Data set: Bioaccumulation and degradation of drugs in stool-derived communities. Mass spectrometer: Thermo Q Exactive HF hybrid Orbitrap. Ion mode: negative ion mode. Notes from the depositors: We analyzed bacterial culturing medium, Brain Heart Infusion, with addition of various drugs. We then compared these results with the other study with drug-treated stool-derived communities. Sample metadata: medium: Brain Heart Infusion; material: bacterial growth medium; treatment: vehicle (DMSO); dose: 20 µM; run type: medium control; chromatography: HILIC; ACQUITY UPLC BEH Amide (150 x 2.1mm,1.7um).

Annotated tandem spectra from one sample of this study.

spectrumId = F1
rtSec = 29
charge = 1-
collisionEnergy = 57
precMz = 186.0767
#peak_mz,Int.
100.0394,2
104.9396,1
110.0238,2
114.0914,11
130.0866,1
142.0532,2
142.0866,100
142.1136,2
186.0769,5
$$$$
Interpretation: Ion C8H12NO4-, likely [M-H]- of C8H13NO4; structure open.
Peak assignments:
- 114.0914: C6H12NO- (loss of C2O3)
- 142.0866: C7H12NO2- (loss of CO2)
- 186.0769: C8H12NO4- precursor

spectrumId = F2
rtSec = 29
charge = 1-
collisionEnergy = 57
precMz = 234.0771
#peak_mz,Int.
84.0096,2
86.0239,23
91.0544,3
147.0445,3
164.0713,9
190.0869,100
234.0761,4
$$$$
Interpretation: Ion C12H12NO4-, likely [M-H]- of C12H13NO4; structure open. Likely class: Carboxylic acids and derivatives.
Peak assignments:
- 86.0239: C3H4NO2-
- 164.0713: C9H10NO2- (loss of C3H2O2)
- 190.0869: C11H12NO2- (loss of CO2)
- 234.0761: C12H12NO4- precursor
Ranked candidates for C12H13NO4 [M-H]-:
- 2-(2-oxopropanoylamino)-3-phenylpropanoic acid, CC(=O)C(=O)NC(Cc1ccccc1)C(=O)O, p=29%
- 2-[[(2S)-oxirane-2-carbonyl]amino]-3-phenylpropanoic acid, O=C(O)C(Cc1ccccc1)NC(=O)C1CO1, p=5%
- 2-(2-carboxyethylideneamino)-3-phenylpropanoic acid, O=C(O)CC=NC(Cc1ccccc1)C(=O)O, p=4%
- none of these, p=62%

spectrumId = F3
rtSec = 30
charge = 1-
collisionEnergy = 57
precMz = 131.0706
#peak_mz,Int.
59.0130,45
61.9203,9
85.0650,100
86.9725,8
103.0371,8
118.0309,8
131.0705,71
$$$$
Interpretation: Composition C6H11O3-; not identified further.
Peak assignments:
- 59.0130: C2H3O2- (loss of C4H8O)
- 85.0650: C5H9O- (loss of CH2O2)
- 131.0705: C6H11O3- precursor

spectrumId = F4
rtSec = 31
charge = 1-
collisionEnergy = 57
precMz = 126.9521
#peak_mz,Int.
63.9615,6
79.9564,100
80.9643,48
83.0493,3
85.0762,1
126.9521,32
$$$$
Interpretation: Ion CH3O3S2-, likely [M-H]- of CH4O3S2; structure open.
Peak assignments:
- 80.9643: HO3S- (loss of CH2S)
- 126.9521: CH3O3S2- precursor
Ranked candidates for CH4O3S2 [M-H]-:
- sulfanylmethanesulfonic acid, O=S(=O)(O)CS, p=38%
- sulfosulfanylmethane, CSS(=O)(=O)O, p=37%
- none of these, p=25%

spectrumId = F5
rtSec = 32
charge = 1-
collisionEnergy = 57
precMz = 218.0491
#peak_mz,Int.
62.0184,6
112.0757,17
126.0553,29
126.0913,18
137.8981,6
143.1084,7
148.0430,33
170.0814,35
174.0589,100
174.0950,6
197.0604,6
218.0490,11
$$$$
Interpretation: Ion C8H12NO4S-, likely [M-H]- of C8H13NO4S; structure open. Likely class: Carboxylic acids and derivatives.
Peak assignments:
- 112.0757: C6H10NO-
- 126.0553: C6H8NO2- (loss of C2H4O2S)
- 126.0913: C7H12NO- (loss of CO3S)
- 148.0430: C5H10NO2S- (loss of C3H2O2)
- 170.0814: C8H12NO3- (loss of OS)
- 174.0589: C7H12NO2S- (loss of CO2)
- 218.0490: C8H12NO4S- precursor
Ranked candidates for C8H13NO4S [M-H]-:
- CSCCC(NC(=O)C(C)=O)C(=O)O (in silico), p=21%
- none of these, p=79%

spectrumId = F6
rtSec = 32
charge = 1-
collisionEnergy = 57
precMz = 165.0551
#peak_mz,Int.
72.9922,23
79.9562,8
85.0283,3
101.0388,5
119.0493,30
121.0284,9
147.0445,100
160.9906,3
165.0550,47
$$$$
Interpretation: Composition C9H9O3-; not identified further.
Peak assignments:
- 72.9922: C2HO3- (loss of C7H8)
- 101.0388: C8H5- (loss of CH2O2 + H2O)
- 119.0493: C8H7O- (loss of CH2O2)
- 121.0284: C7H5O2- (loss of C2H4O)
- 147.0445: C9H7O2- (loss of H2O)
- 165.0550: C9H9O3- precursor

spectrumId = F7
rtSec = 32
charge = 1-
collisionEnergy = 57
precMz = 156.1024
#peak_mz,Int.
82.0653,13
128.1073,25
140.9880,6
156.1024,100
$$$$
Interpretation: Composition C8H14NO2-; not identified further.
Peak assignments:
- 82.0653: C5H8N- (loss of C3H6O2)
- 128.1073: C7H14NO- (loss of CO)
- 156.1024: C8H14NO2- precursor

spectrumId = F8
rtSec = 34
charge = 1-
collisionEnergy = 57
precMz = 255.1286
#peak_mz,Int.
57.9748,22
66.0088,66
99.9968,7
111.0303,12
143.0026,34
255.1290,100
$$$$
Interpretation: Ion C11H19N4OS-, likely [M-H]- of C11H20N4OS; structure open.
Peak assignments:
- 57.9748: CNS-
- 255.1290: C11H19N4OS- precursor

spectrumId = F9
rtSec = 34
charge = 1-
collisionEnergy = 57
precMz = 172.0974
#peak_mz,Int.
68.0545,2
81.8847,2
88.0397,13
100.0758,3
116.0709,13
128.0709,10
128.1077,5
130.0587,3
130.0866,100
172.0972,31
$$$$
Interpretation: Ion C8H14NO3-, likely [M-H]- of C8H15NO3; structure open. Likely class: Carboxylic acids and derivatives.
Peak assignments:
- 88.0397: C3H6NO2- (loss of C5H8O)
- 116.0709: C5H10NO2- (loss of C3H4O)
- 128.0709: C6H10NO2- (loss of C2H4O)
- 128.1077: C7H14NO- (loss of CO2)
- 130.0866: C6H12NO2- (loss of C2H2O)
- 172.0972: C8H14NO3- precursor
Ranked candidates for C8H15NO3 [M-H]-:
- N-acetyl-l-leucine, CC(=O)NC(CC(C)C)C(=O)O, p=44%
- N-Acetyl-allo-isoleucine, CCC(C)C(NC(C)=O)C(=O)O, p=8%
- none of these, p=48%

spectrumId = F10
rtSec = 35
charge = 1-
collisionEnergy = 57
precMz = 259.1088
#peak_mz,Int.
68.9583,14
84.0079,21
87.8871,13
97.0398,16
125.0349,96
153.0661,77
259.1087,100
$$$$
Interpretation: Composition C14H15N2O3-; not identified further. Likely class: Carboxylic acids and derivatives.
Peak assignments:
- 84.0079: C3H2NO2-
- 97.0398: C4H5N2O-
- 125.0349: C5H5N2O2-
- 153.0661: C7H9N2O2-
- 259.1087: C14H15N2O3- precursor

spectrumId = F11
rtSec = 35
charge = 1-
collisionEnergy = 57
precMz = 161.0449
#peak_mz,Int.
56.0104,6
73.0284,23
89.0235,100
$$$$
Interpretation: Composition C6H9O5-; not identified further.
Peak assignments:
- 73.0284: C3H5O2- (loss of C3H4O3)
- 89.0235: C3H5O3- (loss of C3H4O2)

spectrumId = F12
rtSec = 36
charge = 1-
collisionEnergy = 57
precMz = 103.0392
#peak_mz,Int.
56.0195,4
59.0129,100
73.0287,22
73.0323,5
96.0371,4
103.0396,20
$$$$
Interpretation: Composition C4H7O3-; not identified further.
Peak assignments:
- 59.0129: C2H3O2- (loss of C2H4O)
- 73.0287: C3H5O2- (loss of CH2O)
- 103.0396: C4H7O3- precursor

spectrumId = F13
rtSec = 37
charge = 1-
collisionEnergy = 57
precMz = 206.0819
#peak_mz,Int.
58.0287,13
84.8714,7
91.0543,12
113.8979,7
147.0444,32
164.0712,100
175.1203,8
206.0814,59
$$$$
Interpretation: [M-H]- of C11H13NO3: N-acetylphenylalanine, CC(=O)NC(Cc1ccccc1)C(=O)O. Likely class: Carboxylic acids and derivatives.
Peak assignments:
- 58.0287: C2H4NO-
- 91.0543: C7H7- (*Cc1ccccc1)
- 147.0444: C9H7O2- (*C(Cc1ccccc1)C(=O)O)
- 164.0712: C9H10NO2- (loss of C2H2O)
- 206.0814: C11H12NO3- precursor
Ranked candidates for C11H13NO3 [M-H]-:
- N-acetylphenylalanine, CC(=O)NC(Cc1ccccc1)C(=O)O, p=92%
- none of these, p=8%

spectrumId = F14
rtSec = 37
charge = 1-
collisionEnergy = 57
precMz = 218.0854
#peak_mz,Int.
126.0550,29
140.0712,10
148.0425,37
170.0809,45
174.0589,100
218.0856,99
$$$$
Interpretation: Ion C9H16NO3S-, likely [M-H]- of C9H17NO3S; structure open. Likely class: Carboxylic acids and derivatives.
Peak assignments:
- 126.0550: C6H8NO2- (loss of C3H8OS)
- 140.0712: C7H10NO2- (loss of C2H6OS)
- 148.0425: C5H10NO2S- (loss of C4H6O)
- 170.0809: C8H12NO3- (loss of CH4S)
- 174.0589: C7H12NO2S- (loss of C2H4O)
- 218.0856: C9H16NO3S- precursor
Ranked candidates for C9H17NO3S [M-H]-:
- Met-C4:0, CCCC(=O)NC(CCSC)C(=O)O, p=43%
- 2-(2-methylpropanoylamino)-4-methylsulfanylbutanoic acid, CSCCC(NC(=O)C(C)C)C(=O)O (in silico), p=5%
- CSCCC(NC(C)CC=O)C(=O)O (in silico), p=4%
- none of these, p=48%

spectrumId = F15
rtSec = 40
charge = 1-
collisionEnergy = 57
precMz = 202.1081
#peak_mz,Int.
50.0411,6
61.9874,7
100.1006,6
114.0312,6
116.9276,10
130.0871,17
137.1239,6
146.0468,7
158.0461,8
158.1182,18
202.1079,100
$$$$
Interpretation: Composition C9H16NO4-; not identified further. Likely class: Carboxylic acids and derivatives.
Peak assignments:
- 130.0871: C6H12NO2- (loss of C3H4O2)
- 158.0461: C6H8NO4- (loss of C3H8)
- 158.1182: C8H16NO2- (loss of CO2)
- 202.1079: C9H16NO4- precursor

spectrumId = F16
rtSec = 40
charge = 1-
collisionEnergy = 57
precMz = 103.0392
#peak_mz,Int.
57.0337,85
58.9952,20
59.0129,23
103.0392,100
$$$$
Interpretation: Composition C4H7O3-; not identified further.
Peak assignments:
- 57.0337: C3H5O- (loss of CH2O2)
- 59.0129: C2H3O2- (loss of C2H4O)
- 103.0392: C4H7O3- precursor

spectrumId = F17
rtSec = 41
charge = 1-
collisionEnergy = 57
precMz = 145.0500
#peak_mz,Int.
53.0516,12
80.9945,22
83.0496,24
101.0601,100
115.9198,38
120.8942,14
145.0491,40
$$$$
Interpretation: Composition C6H9O4-; not identified further. Likely class: Fatty Acyls.
Peak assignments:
- 83.0496: C5H7O- (loss of CH2O3)
- 101.0601: C5H9O2- (loss of CO2)
- 145.0491: C6H9O4- precursor

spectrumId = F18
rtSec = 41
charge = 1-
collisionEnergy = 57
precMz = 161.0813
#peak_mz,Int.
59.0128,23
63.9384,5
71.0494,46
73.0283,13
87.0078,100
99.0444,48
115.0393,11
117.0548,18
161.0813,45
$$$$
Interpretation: Composition C7H13O4-; not identified further.
Peak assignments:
- 59.0128: C2H3O2-
- 71.0494: C4H7O- (loss of C3H6O3)
- 73.0283: C3H5O2- (loss of C4H8O2)
- 87.0078: C3H3O3- (loss of C4H10O)
- 99.0444: C5H7O2- (loss of C2H6O2)
- 115.0393: C5H7O3- (loss of C2H6O)
- 117.0548: C5H9O3- (loss of C2H4O)
- 161.0813: C7H13O4- precursor
Ranked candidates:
- Mycarose, CC(O)C(O)C(C)(O)CC=O as [M-H]-, p=4%
- 3-hydroxy-2,2-dimethylbutanal, CC(O)C(C)(C)C=O as [M+HCOO]-, p=4%
- 2-but-1-enoxyethanol, CCC=COCCO as [M+HCOO]-, p=3%
- none of these, p=89%

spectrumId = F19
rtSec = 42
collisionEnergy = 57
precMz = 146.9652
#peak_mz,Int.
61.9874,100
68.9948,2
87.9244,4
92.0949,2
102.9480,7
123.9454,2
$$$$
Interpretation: Unassigned.

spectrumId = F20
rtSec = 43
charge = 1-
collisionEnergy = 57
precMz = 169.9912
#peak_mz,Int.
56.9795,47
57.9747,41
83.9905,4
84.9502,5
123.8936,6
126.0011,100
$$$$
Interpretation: Ion C6H4NO3S-, likely [M-H]- of C6H5NO3S; structure open.
Peak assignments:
- 56.9795: C2HS-
- 57.9747: CNS-
- 83.9905: C3H2NS- (loss of C3H2O3)
- 126.0011: C5H4NOS- (loss of CO2)
Ranked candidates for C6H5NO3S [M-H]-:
- 2-acetyl-1,3-thiazole-4-carboxylic acid, CC(=O)c1nc(C(=O)O)cs1, p=23%
- 5-acetyl-1,3-thiazole-2-carboxylic acid, CC(=O)c1cnc(C(=O)O)s1, p=4%
- 2-acetyl-1,3-thiazole-5-carboxylic acid, CC(=O)c1ncc(C(=O)O)s1, p=3%
- none of these, p=70%
